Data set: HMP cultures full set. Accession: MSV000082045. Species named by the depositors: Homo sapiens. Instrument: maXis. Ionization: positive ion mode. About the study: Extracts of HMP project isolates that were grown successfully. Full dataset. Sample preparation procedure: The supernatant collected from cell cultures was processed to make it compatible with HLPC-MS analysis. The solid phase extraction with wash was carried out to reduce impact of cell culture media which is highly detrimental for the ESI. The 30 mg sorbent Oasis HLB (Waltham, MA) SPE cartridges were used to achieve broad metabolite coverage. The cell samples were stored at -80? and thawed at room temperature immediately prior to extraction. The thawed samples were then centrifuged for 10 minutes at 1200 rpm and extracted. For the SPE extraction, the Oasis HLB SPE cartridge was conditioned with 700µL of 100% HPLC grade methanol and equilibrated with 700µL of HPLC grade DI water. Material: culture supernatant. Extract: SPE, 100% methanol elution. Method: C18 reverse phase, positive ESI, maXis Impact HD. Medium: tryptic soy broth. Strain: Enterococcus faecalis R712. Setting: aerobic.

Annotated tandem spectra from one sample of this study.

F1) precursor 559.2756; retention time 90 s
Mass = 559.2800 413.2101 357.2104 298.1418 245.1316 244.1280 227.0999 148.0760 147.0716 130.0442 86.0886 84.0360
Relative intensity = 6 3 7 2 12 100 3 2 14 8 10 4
label = - - - - - [C10H18N3O4+] - - - - - -
Call: Ion C23H39N6O10+, likely [M+H]+ of C23H38N6O10; structure open.

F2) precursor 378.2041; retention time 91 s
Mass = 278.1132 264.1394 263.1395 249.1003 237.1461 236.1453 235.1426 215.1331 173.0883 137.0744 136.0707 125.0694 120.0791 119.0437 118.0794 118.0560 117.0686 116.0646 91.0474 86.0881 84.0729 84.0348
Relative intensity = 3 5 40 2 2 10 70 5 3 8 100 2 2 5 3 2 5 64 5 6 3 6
label = - [C18H18NO+ loss of CH10N2O4] [C14H19N2O3+ loss of C5H9NO2] - - - [C13H19N2O2+ loss of C6H9NO3] - - - [C3H10N3O3+] - - [C3H7N2O3+] - - - - - - - -
Call: Ion C19H28N3O5+, likely [M+H]+ of C19H27N3O5; structure open.
Possible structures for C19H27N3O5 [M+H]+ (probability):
  0.15 Tyr-Val-Pro, CC(C)C(NC(=O)C(N)Cc1ccc(O)cc1)C(=O)N1CCCC1C(=O)O
  0.07 Val-Tyr-Pro, CC(C)C(N)C(=O)NC(Cc1ccc(O)cc1)C(=O)N1CCCC1C(=O)O
  0.78 not listed

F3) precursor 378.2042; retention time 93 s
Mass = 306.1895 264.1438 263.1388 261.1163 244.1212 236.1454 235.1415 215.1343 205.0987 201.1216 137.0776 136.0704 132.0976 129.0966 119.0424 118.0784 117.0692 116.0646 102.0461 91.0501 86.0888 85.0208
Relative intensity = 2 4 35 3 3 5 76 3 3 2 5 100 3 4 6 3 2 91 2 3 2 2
label = - - [C14H19N2O3+ loss of C5H9NO2] - - - - - - - - [C3H10N3O3+] - - - - - - - - - -
Call: Ion C19H28N3O5+, likely [M+H]+ of C19H27N3O5; structure open.
Possible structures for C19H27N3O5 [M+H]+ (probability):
  0.15 Tyr-Val-Pro, CC(C)C(NC(=O)C(N)Cc1ccc(O)cc1)C(=O)N1CCCC1C(=O)O
  0.07 Val-Tyr-Pro, CC(C)C(N)C(=O)NC(Cc1ccc(O)cc1)C(=O)N1CCCC1C(=O)O
  0.78 not listed

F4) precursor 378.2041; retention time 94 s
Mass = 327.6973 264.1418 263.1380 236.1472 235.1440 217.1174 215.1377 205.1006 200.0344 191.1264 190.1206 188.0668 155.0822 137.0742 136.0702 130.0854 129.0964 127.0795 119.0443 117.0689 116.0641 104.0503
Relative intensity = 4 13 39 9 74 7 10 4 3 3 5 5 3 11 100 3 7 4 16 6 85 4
label = - - [C14H19N2O3+ loss of C5H9NO2] - [C13H19N2O2+ loss of C6H9NO3] [C9H17N2O4+ loss of C10H11NO] [C10H19N2O3+ loss of C9H9NO2] - - - [C12H16NO+ loss of C7H12N2O4] [C6H10N3O4+ loss of C13H18O] - - [C3H10N3O3+] - - - [C3H7N2O3+] - - -
Call: Ion C19H28N3O5+, likely [M+H]+ of C19H27N3O5; structure open.
Possible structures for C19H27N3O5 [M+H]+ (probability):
  0.14 Tyr-Val-Pro, CC(C)C(NC(=O)C(N)Cc1ccc(O)cc1)C(=O)N1CCCC1C(=O)O
  0.07 Val-Tyr-Pro, CC(C)C(N)C(=O)NC(Cc1ccc(O)cc1)C(=O)N1CCCC1C(=O)O
  0.79 not listed

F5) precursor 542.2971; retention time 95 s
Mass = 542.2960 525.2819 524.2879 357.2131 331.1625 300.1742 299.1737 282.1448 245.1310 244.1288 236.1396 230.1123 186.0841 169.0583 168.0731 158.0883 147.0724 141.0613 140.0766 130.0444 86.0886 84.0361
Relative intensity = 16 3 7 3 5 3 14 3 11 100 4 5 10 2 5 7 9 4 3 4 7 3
label = [C23H40N7O8+ (precursor)] - - - - - [C18H23N2O2+] - - - - [C9H16N3O4+] - - - - - - - - - -
Call: Ion C23H40N7O8+, likely [M+H]+ of C23H39N7O8; structure open. Likely class: Polypeptides.

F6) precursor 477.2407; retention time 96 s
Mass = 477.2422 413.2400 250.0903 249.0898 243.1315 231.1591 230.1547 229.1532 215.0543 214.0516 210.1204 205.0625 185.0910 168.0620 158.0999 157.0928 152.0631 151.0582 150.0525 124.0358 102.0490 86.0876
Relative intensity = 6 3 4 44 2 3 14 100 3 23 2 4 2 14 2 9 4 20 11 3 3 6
label = - - - - - - - [C11H21N2O3+] - [C9H12NO3S+] - - - - - - - - - - - -
Call: Ion formula C20H37N4O7S+; adduct and structure open.

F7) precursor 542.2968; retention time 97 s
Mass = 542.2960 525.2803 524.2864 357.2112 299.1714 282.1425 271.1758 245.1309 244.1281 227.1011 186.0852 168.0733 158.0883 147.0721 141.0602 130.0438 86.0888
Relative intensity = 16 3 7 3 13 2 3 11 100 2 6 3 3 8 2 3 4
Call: Ion C23H40N7O8+, likely [M+H]+ of C23H39N7O8; structure open. Likely class: Polypeptides.

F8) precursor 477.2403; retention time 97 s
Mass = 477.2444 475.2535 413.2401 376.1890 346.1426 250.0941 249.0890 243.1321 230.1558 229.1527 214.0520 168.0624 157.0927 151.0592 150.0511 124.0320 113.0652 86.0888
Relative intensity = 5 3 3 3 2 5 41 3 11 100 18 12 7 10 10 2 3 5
label = - - - - - - - - - [C11H21N2O3+] [C9H12NO3S+] - - [C5H11O5+] [C3H8N3O4+] - - -
Call: Ion C20H37N4O7S+, likely [M+H]+ of C20H36N4O7S; structure open.
Possible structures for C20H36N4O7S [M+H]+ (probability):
  0.08 CCC(C)C(NC(=O)C1CCCN1C(=O)C(CCS(C)=O)NC(=O)C(N)C(C)O)C(=O)O (in silico)
  0.03 CC(C)CC(NC(=O)C1CCCN1C(=O)C(CCS(C)=O)NC(=O)C(N)C(C)O)C(=O)O (in silico)
  0.89 not listed

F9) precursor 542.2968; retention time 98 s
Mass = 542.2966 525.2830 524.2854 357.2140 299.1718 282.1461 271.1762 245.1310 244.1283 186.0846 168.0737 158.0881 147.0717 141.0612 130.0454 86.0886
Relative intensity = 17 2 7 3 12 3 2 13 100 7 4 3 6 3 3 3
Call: Ion C23H40N7O8+, likely [M+H]+ of C23H39N7O8; structure open.

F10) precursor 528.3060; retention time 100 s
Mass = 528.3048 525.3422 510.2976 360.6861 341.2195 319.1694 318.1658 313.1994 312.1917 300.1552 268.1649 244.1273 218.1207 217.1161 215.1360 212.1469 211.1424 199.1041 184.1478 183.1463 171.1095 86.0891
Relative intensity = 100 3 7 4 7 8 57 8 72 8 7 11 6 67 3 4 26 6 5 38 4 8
label = [C24H42N5O8+ (precursor)] - - - - - [C13H24N3O6+] [C17H29O5+] [C15H26N3O4+] [C13H22N3O5+] [C13H22N3O3+] [C10H18N3O4+] - - - - [C11H19N2O2+] [C4H15N4O5+] - - - -
Call: Ion C24H42N5O8+, likely [M+H]+ of C24H41N5O8; structure open.
Possible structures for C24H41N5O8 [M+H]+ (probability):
  0.13 CC(C)CC(NC(=O)C1CCCN1)C(=O)NC(C(=O)N1CCCC1C(=O)NC(C(=O)O)C(C)O)C(C)O (in silico)
  0.05 CCC(C)C(NC(=O)C1CCCN1)C(=O)NC(C(=O)N1CCCC1C(=O)NC(C(=O)O)C(C)O)C(C)O (in silico)
  0.82 not listed

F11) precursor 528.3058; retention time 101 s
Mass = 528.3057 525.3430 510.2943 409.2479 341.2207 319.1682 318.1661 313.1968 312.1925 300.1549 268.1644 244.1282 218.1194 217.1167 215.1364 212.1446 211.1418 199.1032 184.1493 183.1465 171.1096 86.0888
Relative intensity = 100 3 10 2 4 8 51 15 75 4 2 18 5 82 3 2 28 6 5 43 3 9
label = [C24H42N5O8+ (precursor)] - [C24H40N5O7+ loss of H2O] - [C21H29N2O2+ loss of C3H13N3O6] - [C13H24N3O6+] - - [C13H22N3O5+] - [C10H18N3O4+] - [C9H17N2O4+] - - [C9H17N5O+•] [C4H15N4O5+] - - - -
Call: Ion C24H42N5O8+, likely [M+H]+ of C24H41N5O8; structure open.
Possible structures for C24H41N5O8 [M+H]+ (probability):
  0.13 CC(C)CC(NC(=O)C1CCCN1)C(=O)NC(C(=O)N1CCCC1C(=O)NC(C(=O)O)C(C)O)C(C)O (in silico)
  0.05 CCC(C)C(NC(=O)C1CCCN1)C(=O)NC(C(=O)N1CCCC1C(=O)NC(C(=O)O)C(C)O)C(C)O (in silico)
  0.82 not listed

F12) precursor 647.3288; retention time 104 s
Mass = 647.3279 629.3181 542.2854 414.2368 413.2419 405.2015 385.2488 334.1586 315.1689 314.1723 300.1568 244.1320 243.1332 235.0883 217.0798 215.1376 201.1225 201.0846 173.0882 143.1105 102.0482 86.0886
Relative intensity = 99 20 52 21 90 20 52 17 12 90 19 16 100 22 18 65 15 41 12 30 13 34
label = [C27H47N6O12+ (precursor)] - - - [C24H33N2O4+] [C21H29N2O6+] [C23H33N2O3+] - [C18H23N2O3+] - - [C15H18NO2+] - - - [C10H19N2O3+] [C9H17N2O3+] [C6H11N5O3+•] - - - -
Call: Ion C27H47N6O12+, likely [M+H]+ of C27H46N6O12; structure open.

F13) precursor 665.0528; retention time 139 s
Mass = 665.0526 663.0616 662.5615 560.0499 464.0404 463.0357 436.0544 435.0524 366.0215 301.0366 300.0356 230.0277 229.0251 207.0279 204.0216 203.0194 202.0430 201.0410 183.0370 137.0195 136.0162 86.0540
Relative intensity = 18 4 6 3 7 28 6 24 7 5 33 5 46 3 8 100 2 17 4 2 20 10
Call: No confident match or formula.

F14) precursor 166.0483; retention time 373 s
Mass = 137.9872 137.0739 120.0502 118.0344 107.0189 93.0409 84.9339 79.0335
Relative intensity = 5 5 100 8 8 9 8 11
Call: Unknown.

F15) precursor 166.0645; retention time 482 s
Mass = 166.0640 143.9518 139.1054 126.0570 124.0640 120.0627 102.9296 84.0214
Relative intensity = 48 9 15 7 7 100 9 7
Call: Not annotated.

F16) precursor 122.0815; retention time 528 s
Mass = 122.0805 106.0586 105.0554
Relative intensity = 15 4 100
label = [C4H12NO3+ (precursor)] - [C4H9O3+ loss of NH3]
Call: Ion formula C4H12NO3+; adduct and structure open.
